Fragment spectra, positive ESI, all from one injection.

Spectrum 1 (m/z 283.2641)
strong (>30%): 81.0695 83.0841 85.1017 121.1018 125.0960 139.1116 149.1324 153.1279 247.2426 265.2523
The ion is C18H35O2+. tR 10.1 min.
Annotated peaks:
265.2523: C18H33O+ (H2O lost)
247.2426: C18H31+ (2 H2O lost)
153.1279: C10H17O+ (C8H18O lost)
149.1324: C11H17+ (C7H18O2 lost)
139.1116: C9H15O+ (C9H20O lost)
125.0960: C8H13O+ (C10H22O lost)
121.1018: C9H13+ (C9H22O2 lost)
85.1017: C6H13+ (C12H22O2 lost)
81.0695: C6H9+

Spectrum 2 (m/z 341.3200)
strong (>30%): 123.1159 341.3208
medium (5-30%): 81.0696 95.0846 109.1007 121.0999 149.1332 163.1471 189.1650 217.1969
The ion is C25H41+. tR 11.1 min.
Annotated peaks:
341.3208: C25H41+ precursor
163.1471: C12H19+ (C13H22 lost)
149.1332: C11H17+ (C14H24 lost)
123.1159: C9H15+
109.1007: C8H13+
95.0846: C7H11+
81.0696: C6H9+

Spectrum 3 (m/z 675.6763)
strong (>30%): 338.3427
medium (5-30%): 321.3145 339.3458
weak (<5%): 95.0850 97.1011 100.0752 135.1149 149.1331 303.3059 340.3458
The ion is C44H87N2O2+. Class: Fatty Acyls. tR 11.3 min.
Annotated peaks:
338.3427: C22H44NO+
321.3145: C22H41O+
303.3059: C22H39+
97.1011: C7H13+

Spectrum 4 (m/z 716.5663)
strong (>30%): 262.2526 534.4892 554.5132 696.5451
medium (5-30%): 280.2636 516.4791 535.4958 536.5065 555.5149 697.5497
C40H78NO9+; most likely C40H77NO9 as [M+H]+. No structure assigned. tR 11.4 min.
Annotated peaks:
697.5497: C40H75NO8+•
554.5132: C34H68NO4+ (C6H10O5 lost)
534.4892: C34H64NO3+ (C6H14O6 lost)
280.2636: C18H34NO+
262.2526: C18H32N+

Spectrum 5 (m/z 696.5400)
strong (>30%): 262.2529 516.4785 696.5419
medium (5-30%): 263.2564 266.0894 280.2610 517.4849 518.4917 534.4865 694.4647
The ion is C40H74NO8+. Class: Sphingolipids. tR 11.5 min.
Annotated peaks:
696.5419: C40H74NO8+ precursor
534.4865: C34H64NO3+ (C6H10O5 lost)
518.4917: C34H64NO2+ (C6H10O6 lost)
516.4785: C34H62NO2+ (C6H12O6 lost)
262.2529: C18H32N+

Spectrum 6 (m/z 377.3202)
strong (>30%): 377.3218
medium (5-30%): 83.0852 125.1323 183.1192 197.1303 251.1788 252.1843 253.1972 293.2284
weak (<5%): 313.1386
The ion is C28H41+. Class: Steroids and steroid derivatives. tR 12.1 min.
Chance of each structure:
CC(C)C(C)C=CC(C)C1CCC2C3=CC=C4C=CCCC4(C)C3=CCC21C as [M+H]+: 10%
1alpha-hydroxyvitamin D2, C=C1C(=CC=C2CCCC3(C)C2CCC3C(C)C=CC(C)C(C)C)CC(O)CC1O as [M+H-2H2O]+: 3%
not listed: 87%
Annotated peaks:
377.3218: C28H41+ precursor
251.1788: C19H23+ (C9H18 lost)
125.1323: C9H17+
83.0852: C6H11+

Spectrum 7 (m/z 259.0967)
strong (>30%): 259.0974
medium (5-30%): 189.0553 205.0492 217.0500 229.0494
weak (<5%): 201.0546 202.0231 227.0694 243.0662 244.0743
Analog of Heteropeucenin, Methyl Ether (COc1cc(O)c2c(=O)cc(C)oc2c1CC=C(C)C); mass difference -16.0313, -CH4. That gives C15H14O4 ([M+H]+). Treat the relationship as a lead only. tR 12.4 min.
Annotated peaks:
259.0974: C15H15O4+ precursor
243.0662: C14H11O4+ (CH4 lost)
229.0494: C13H9O4+ (C2H6 lost)
227.0694: C14H11O3+ (CH4O lost)
217.0500: C12H9O4+ (C3H6 lost)
205.0492: C11H9O4+ (C4H6 lost)
201.0546: C12H9O3+ (C3H6O lost)
189.0553: C11H9O3+ (C4H6O lost)

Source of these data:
Organism or sample type: Citrus sinensis
Mass spectrometer: maXis 4G
Preparation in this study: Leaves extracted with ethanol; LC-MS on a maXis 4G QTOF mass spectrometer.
Material: leaf
Extract: ethanol
Method: maXis 4G LC-MS
Study: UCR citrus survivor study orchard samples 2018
